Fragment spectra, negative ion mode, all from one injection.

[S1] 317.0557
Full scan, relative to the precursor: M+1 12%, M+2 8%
strong (>30%): 317.055 [C9H17O10S- precursor]
medium (5-30%): 80.965 [HO3S-] 164.985 225.008 [C6H9O7S- (loss of C3H8O3)]
weak (<5%): 94.981 [CH3O3S-] 125.025 [C6H5O3- (loss of C3H12O7S)] 134.977 148.992 [C4H5O4S- (loss of C5H12O6)] 152.984 206.999
What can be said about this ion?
The ion is C9H17O10S-. Observed at 5.8 min. CE 30.

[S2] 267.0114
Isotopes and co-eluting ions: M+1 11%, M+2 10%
strong (>30%): 74.007 [C2H4NS- (loss of C5H7NO5S)] 148.008
medium (5-30%): 64.953 [HS2-] 70.029 86.025 [C3H4NO2- (loss of C4H7NO3S2)] 101.999 120.013 [C3H6NO2S- (loss of C4H5NO3S)] 168.016 [C4H10NO2S2- (loss of C3HNO3)]
weak (<5%): 70.020 71.989 102.008
Best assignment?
Likely formula C7H12N2O5S2 ([M-H]-, ion C7H11N2O5S2-). Likely class: Carboxylic acids and derivatives. Observed at 6.3 min. CE 30.
Ranked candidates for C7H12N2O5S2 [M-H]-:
  NC(CSSCC(NC=O)C(=O)O)C(=O)O (in silico): 0.17
  NC(CSSCC(N)(C=O)C(=O)O)C(=O)O: 0.05
  NC(CSSC(C=O)C(N)C(=O)O)C(=O)O: 0.04
  none of these: 0.74

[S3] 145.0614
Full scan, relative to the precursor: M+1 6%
strong (>30%): 41.999 [CNO- (loss of C4H9NO2)]
medium (5-30%): 56.996 58.031 [C2H4NO- (loss of C3H5NO2)] 60.995 82.029 127.055
weak (<5%): 74.025 [C2H4NO2- (loss of C3H5NO)] 84.045 [C4H6NO- (loss of CH3NO2)] 109.039
Best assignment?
C5H10N2O3, [M-H]-: Glutamine or an isomer (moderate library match). OC(=N)CCC(N)C(=O)O. Belongs to Carboxylic acids and derivatives. Observed at 6.1 min. CE 30.

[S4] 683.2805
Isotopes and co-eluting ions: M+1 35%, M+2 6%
strong (>30%): 595.266 665.272 [C36H42FN2O7S- (loss of H2O)] 683.279 [C36H44FN2O8S- precursor]
medium (5-30%): 579.249 611.235 611.270 [C34H43O8S- (loss of C2HFN2)] 623.252 [C35H40FO7S- (loss of CH4N2O)] 623.271 [C35H43O8S- (loss of CHFN2)] 647.253 [C36H41NO8S-•]
weak (<5%): 647.274
Best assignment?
Ion C36H44FN2O8S-; neutral C36H45FN2O8S, RDBE 15; structure open. Observed at 5.3 min. CE 30.

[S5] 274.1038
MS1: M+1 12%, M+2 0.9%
strong (>30%): 127.052 [C5H7N2O2- (loss of C5H9NO4)] 128.035 [C5H6NO3- (loss of C5H10N2O3)] 145.061 [C5H9N2O3- (loss of C5H7NO3)]
medium (5-30%): 109.040 [C5H5N2O- (loss of C5H11NO5)] 117.925 194.092
weak (<5%): 84.043 101.072 129.065 176.084 256.090
Which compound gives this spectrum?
The ion is C10H16N3O6-. Likely class: Carboxylic acids and derivatives. Observed at 6.9 min. CE 30.

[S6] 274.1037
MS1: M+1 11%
strong (>30%): 127.051 [C5H7N2O2- (loss of C5H9NO4)] 128.034 145.062 [C5H9N2O3- (loss of C5H7NO3)]
medium (5-30%): 109.040 [C5H5N2O- (loss of C5H11NO5)] 194.089 238.080
weak (<5%): 41.999 159.886
Annotation?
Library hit: Glu-Gln; C10H17N3O6; [M-H]-; NC(=O)CCC(NC(=O)C(N)CCC(=O)O)C(=O)O. Ambiguous: gamma-Glutamylglutamine (NC(=O)CCC(NC(=O)CCC(N)C(=O)O)C(=O)O) fits too. (Organic acids and derivatives > Carboxylic acids and derivatives). Observed at 7.0 min. CE 30.

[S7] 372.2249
strong (>30%): 145.099 [C6H13N2O2-] 271.216 328.232 372.223 [C16H30N5O5- precursor]
medium (5-30%): 115.086 152.071 [C8H10NO2-] 158.126 169.097 184.112 202.123 [C13H16NO- (loss of C3H14N4O4)] 226.175 229.167 [C10H21N4O2- (loss of C6H9NO3)]
weak (<5%): 73.041 [C2H5N2O-]
What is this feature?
Likely formula C16H31N5O5 ([M-H]-, ion C16H30N5O5-). Likely class: Polypeptides. Observed at 6.5 min. CE 30.
Ranked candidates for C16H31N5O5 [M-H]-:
  CC(NC(=O)C(N)C(C)C)C(=O)NCC(=O)NC(CCCCN)C(=O)O (in silico): 0.15
  none of these: 0.85

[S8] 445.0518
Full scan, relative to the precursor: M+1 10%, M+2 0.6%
strong (>30%): 78.960 201.968 [C2H6NO6P2-] 322.049 [C10H16N2O6P2-•] 384.003 445.055 [C11H19N4O11P2- precursor]
medium (5-30%): 48.959 96.973 158.923 219.974 272.961 384.032
What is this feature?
Neutral formula C11H20N4O11P2 ([M-H]-); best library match Cdp-ethanolamine, SMILES NCCOP(=O)(O)OP(=O)(O)OCC1OC(n2ccc(N)nc2=O)C(O)C1O. No standard was run, so an isomer is possible. Compound class: Nucleosides, nucleotides, and analogues > Pyrimidine nucleotides. Observed at 7.2 min. CE 30.

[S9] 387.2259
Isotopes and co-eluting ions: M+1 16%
strong (>30%): 130.089 313.219 357.214 [C16H29N4O5- (loss of CH2O)]
medium (5-30%): 59.014 [C2H3O2-] 229.157 [C14H19N3-•] 242.188 [C12H24N3O2- (loss of C5H7NO4)] 256.212
Which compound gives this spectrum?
Likely formula C17H32N4O6 ([M-H]-, ion C17H31N4O6-). Observed at 4.2 min. CE 30.

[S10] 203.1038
strong (>30%): 59.015 [C2H3O2- (loss of C6H12N2O2)]
medium (5-30%): 41.998 [CNO- (loss of C7H15NO3)] 58.031 61.020 61.988 72.044 100.038
Which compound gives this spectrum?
The ion is C8H15N2O4-. Observed at 6.1 min. CE 30.

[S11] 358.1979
strong (>30%): 130.087 [C6H12NO2-] 323.162 [C16H23N2O5- (loss of H2O + NH3)]
medium (5-30%): 98.023 138.091 166.084 183.111 225.161 [C12H21N2O2- (loss of C4H7NO4)] 235.180 [C14H23N2O- (loss of C2H5NO5)] 241.004 243.167 261.159 279.168 323.187
weak (<5%): 137.072 138.100 154.067 279.183
What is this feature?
Likely formula C16H29N3O6 ([M-H]-, ion C16H28N3O6-). Likely class: Polypeptides. Observed at 4.9 min. CE 30.
Ranked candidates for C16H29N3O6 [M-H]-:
  Asp-Ile-Leu, CCC(C)C(NC(=O)C(N)CC(=O)O)C(=O)NC(CC(C)C)C(=O)O: 0.08
  Asp-Ile-Ile, CCC(C)C(NC(=O)C(NC(=O)C(N)CC(=O)O)C(C)CC)C(=O)O: 0.06
  Asp-Leu-Ile, CCC(C)C(NC(=O)C(CC(C)C)NC(=O)C(N)CC(=O)O)C(=O)O: 0.06
  none of these: 0.80

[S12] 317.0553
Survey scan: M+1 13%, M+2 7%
strong (>30%): 317.054 [C9H17O10S- precursor]
medium (5-30%): 80.965 [HO3S-] 164.987 [C4H5O5S- (loss of C5H12O5)] 225.007 [C6H9O7S- (loss of C3H8O3)]
weak (<5%): 78.984 78.990 87.011 94.982 122.976 [C2H3O4S- (loss of C7H14O6)] 134.977 136.989 152.987 [C3H5O5S- (loss of C6H12O5)] 206.990
Which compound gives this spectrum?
Likely formula C9H18O10S ([M-H]-, ion C9H17O10S-). Observed at 5.9 min. CE 30.
Ranked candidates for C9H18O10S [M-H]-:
  O=S(=O)(O)CC1OC(OCC(O)CO)C(O)C(O)C1O: 0.44
  O=S(=O)(O)CC1OC(OC(CO)CO)C(O)C(O)C1O: 0.19
  none of these: 0.37

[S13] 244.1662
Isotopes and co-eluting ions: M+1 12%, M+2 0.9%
strong (>30%): 145.093 200.176 [C10H22N3O- (loss of CO2)]
medium (5-30%): 68.050 [C4H6N- (loss of C7H16N2O3)] 145.099
Best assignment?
Likely formula C11H23N3O3 ([M-H]-, ion C11H22N3O3-). Likely class: Carboxylic acids and derivatives. Observed at 6.2 min. CE 30.
Ranked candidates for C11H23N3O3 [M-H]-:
  Valyllysine, CC(C)C(N)C(=O)NC(CCCCN)C(=O)O: 0.40
  none of these: 0.60

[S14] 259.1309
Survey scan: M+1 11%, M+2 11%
strong (>30%): 128.034 [C5H6NO3- (loss of C6H13NO2)] 130.088 [C6H12NO2- (loss of C5H7NO3)]
medium (5-30%): 59.014 [C2H3O2-] 60.994 [CHO3- (loss of C10H18N2O2)] 82.030 [C4H4NO- (loss of C7H15NO4)] 114.093 116.963 179.119 [C10H15N2O- (loss of CH4O4)]
Identity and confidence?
The ion is C11H19N2O5-. Likely class: Carboxylic acids and derivatives. Observed at 5.6 min. CE 30.

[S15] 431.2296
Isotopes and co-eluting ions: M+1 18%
strong (>30%): 114.056 [C5H8NO2-] 228.103 [C14H14NO2-] 387.237 431.230 [C22H31N4O5- precursor]
medium (5-30%): 59.016 87.055 [C3H7N2O-] 186.125 [C8H16N3O2-] 272.179 [C18H24O2-•] 316.167 [C17H22N3O3- (loss of C5H9NO2)] 343.206
weak (<5%): 61.986 174.057 316.159 368.864
What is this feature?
Likely formula C22H32N4O5 ([M-H]-, ion C22H31N4O5-). Likely class: Polypeptides. Observed at 4.1 min. CE 30.
Ranked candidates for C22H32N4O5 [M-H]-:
  CC(N)C(=O)NC(C(=O)NC(Cc1ccccc1)C(=O)N1CCCC1C(=O)O)C(C)C (in silico): 0.08
  CC(N)C(=O)NC(Cc1ccccc1)C(=O)NC(C(=O)N1CCCC1C(=O)O)C(C)C (in silico): 0.08
  none of these: 0.84

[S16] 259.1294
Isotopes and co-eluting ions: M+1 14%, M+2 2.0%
strong (>30%): 59.015 61.989 128.032 130.087 [C6H12NO2- (loss of C5H7NO3)] 197.125
medium (5-30%): 41.998 [CNO-] 74.026 85.031 145.097 [C6H13N2O2- (loss of C5H6O3)] 171.152
What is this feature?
The ion is C11H19N2O5-. Likely class: Carboxylic acids and derivatives. Observed at 5.8 min. CE 30.

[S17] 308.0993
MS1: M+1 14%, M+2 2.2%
strong (>30%): 87.009 [C3H3O3-] 100.039 [C4H6NO2-] 112.040 [C5H6NO2- (loss of C6H12O7)] 278.088 [C10H16NO8- (loss of CH2O)] 308.095 [C11H18NO9- precursor]
medium (5-30%): 59.014 [C2H3O2-] 75.010 83.016 89.025 [C3H5O3-] 101.025 [C4H5O3-] 105.020 [C3H5O4-] 119.036 126.058 128.037 142.050 [C6H8NO3- (loss of C5H10O6)] 202.074 236.074 266.087 [C9H16NO8- (loss of C2H2O)]
Best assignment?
Likely formula C11H19NO9 ([M-H]-, ion C11H18NO9-). Likely class: Organooxygen compounds. Observed at 5.7 min. CE 30.
Ranked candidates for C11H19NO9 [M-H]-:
  CC(=O)NC1C(OC(CO)C(=O)O)OC(CO)C(O)C1O (in silico): 0.15
  CC(=O)N(C(CO)C(=O)O)C1OC(CO)C(O)C(O)C1O: 0.04
  none of these: 0.81

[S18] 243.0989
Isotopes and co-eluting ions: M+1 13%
strong (>30%): 149.072 [C8H9N2O- (loss of C2H6O4)]
medium (5-30%): 73.030 [C3H5O2- (loss of C7H10N2O3)] 81.046 [C4H5N2- (loss of C6H10O5)] 109.078 [C6H9N2- (loss of C4H6O5)] 121.054 122.060 [C7H8NO- (loss of C3H7NO4)] 131.061 [C8H7N2- (loss of C2H8O5)] 147.054 153.067 [C7H9N2O2- (loss of C3H6O3)]
weak (<5%): 119.063 120.044 121.077 [C7H9N2- (loss of C3H6O5)] 166.074 225.090
What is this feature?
Tentative composition C10H15N2O5-. Observed at 5.8 min. CE 30.

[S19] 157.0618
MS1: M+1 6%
strong (>30%): 59.014 [C2H3O2- (loss of C4H6N2O)]
medium (5-30%): 93.045 [C5H5N2- (loss of CH2O2 + H2O)]
weak (<5%): 95.058 95.067
What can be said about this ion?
The ion is C6H9N2O3-. Observed at 5.7 min. CE 30.
Ranked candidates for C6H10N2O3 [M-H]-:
  5-hydroxyectoine, CC1=NC(C(=O)O)C(O)CN1: 0.26
  5-hydroxyiminopiperidine-2-carboxylic acid, O=C(O)C1CCC(=NO)CN1: 0.09
  2-(3-oxopiperazin-2-yl)acetic acid, O=C(O)CC1NCCNC1=O: 0.06
  none of these: 0.59

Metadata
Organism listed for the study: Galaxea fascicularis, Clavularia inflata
MS platform: ABI Sciex 6600 TripleTOF
Time: 72 h
Material: whole coral holobiont
Method: HILIC, negative mode
Treatment: control (27 °C)
Sample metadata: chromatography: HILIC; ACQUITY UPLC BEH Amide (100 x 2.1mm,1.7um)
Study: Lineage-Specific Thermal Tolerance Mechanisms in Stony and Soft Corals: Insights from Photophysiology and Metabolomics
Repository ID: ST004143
